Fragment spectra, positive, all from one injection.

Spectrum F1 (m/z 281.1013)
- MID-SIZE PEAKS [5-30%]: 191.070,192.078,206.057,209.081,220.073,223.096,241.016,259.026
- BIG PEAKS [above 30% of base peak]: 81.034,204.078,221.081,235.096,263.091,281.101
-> Ion formula C14H17O6+; adduct and structure open. Estimated probability 0.99. It comes off at 2.1 min.

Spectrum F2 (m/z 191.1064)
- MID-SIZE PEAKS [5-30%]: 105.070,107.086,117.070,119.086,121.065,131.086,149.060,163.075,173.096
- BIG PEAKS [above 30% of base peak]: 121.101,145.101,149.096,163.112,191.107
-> Ion formula C12H15O2+; adduct and structure open. Estimated probability 1.00. It comes off at 2.1 min.

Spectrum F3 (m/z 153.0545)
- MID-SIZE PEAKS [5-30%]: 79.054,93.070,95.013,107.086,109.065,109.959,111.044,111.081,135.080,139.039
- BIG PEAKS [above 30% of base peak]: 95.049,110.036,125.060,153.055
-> Ion formula C8H9O3+; adduct and structure open. Estimated probability 1.00. It comes off at 2.0 min.

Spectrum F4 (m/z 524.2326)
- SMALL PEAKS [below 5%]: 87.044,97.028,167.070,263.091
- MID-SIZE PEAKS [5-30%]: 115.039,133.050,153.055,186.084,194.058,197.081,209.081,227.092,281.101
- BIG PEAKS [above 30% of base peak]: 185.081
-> Ion C22H38NO13+, likely [M+NH4]+ of C22H34O13; structure open. Estimated probability 0.99. It comes off at 2.2 min.

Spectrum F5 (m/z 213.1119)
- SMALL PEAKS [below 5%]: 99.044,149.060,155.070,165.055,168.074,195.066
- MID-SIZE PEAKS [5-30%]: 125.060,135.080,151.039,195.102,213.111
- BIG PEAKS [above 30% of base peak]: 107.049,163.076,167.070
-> Ion formula C11H17O4+; adduct and structure open. Class: Phenols. Estimated probability 1.00. It comes off at 2.1 min.

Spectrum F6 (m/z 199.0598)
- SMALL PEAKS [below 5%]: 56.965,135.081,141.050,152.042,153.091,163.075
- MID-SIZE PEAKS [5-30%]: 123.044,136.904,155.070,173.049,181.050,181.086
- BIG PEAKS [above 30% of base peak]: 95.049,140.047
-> Level 3: C9H10O5 | [M+H]+ | Syringic acid or isomer | COc1cc(C(=O)O)cc(OC)c1O. (Benzene and substituted derivatives). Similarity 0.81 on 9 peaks. It comes off at 2.0 min.

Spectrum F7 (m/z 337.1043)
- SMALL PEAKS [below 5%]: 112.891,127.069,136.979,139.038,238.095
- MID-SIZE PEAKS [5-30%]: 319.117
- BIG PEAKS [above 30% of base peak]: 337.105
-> Not annotated. It comes off at 1.8 min.

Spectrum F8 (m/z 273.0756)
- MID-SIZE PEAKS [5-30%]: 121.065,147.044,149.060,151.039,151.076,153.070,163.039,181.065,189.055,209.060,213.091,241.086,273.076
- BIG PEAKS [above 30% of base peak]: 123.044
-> Ion formula C15H13O5+; adduct and structure open. Estimated probability 0.97. It comes off at 1.8 min.

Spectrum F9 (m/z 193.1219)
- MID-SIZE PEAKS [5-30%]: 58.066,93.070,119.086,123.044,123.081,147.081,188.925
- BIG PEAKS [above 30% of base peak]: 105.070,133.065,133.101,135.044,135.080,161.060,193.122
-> Ion formula C12H17O2+; adduct and structure open. Estimated probability 1.00. It comes off at 2.0 min.
Structure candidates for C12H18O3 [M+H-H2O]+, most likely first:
  Jasmonic acid, CCC=CCC1C(=O)CCC1CC(=O)O 0.11
  not listed 0.89

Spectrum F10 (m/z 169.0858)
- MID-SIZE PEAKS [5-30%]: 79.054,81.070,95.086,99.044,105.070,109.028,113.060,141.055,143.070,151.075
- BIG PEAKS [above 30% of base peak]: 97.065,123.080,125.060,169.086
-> Ion formula C9H13O3+; adduct and structure open. Estimated probability 0.99. It comes off at 2.1 min.

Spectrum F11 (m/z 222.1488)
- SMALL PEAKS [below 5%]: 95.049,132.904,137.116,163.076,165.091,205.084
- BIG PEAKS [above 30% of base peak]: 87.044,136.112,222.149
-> Ion formula C13H20NO2+; adduct and structure open. Estimated probability 1.00. It comes off at 2.0 min.

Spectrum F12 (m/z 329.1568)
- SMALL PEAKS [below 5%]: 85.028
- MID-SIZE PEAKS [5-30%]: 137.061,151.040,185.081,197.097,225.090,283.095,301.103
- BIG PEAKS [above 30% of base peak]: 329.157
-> No annotation. It comes off at 1.9 min.

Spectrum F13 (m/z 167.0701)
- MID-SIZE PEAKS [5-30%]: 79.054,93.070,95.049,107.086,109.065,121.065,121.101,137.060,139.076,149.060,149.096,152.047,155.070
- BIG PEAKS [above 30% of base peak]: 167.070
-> Ion formula C9H11O3+; adduct and structure open. Estimated probability 1.00. It comes off at 2.2 min.

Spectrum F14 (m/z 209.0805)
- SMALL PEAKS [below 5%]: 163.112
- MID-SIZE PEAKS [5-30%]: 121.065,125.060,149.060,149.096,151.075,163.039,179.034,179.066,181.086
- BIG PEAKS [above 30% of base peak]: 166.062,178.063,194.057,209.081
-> Ion formula C11H13O4+; adduct and structure open. Estimated probability 0.99. It comes off at 2.2 min.

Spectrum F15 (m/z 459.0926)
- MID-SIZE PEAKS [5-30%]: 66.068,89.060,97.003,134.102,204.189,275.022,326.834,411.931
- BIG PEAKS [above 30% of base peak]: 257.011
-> Unassigned. It comes off at 1.9 min.

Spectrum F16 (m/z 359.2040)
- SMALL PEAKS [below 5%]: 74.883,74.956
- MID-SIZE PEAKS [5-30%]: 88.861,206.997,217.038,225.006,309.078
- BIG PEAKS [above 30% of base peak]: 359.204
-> Unassigned. It comes off at 1.8 min.

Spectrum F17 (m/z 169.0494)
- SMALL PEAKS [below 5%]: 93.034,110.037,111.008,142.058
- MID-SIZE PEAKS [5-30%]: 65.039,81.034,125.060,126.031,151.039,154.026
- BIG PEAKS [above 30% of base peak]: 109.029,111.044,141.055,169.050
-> Ion formula C8H9O4+; adduct and structure open. Estimated probability 1.00. It comes off at 1.9 min.

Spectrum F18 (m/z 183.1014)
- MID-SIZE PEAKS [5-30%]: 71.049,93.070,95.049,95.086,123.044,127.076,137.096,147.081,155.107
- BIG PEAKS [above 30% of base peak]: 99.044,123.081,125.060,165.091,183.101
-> Ion formula C10H15O3+; adduct and structure open. Estimated probability 1.00. It comes off at 1.8 min.

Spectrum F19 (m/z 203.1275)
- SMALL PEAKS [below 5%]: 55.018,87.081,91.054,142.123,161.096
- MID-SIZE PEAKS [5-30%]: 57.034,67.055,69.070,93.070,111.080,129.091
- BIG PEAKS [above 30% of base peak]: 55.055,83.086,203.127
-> Ion formula C10H19O4+; adduct and structure open. Estimated probability 1.00. It comes off at 2.2 min.
Structure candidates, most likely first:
  O=C(CCCCCCO)OCC(O)CO as [M+H-H2O]+ (in silico) 0.11
  2,3-dihydroxypropyl hept-4-enoate, CCC=CCCC(=O)OCC(O)CO as [M+H]+ 0.04
  not listed 0.85

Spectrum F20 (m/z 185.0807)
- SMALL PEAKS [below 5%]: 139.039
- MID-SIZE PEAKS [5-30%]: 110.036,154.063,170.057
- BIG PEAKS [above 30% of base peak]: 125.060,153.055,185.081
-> Putatively 3,4,5-Trimethoxyphenol (C9H12O4, [M+H]+): COc1cc(O)cc(OC)c1OC. Belongs to Phenols. It comes off at 1.9 min.

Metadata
Mass spectrometer: Q Exactive
Run details: run type: blank; method: C18 RP-UHPLC Q Exactive positive
Title: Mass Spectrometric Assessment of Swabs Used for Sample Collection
Keywords: Swab, metabolomics, GNPS, feces
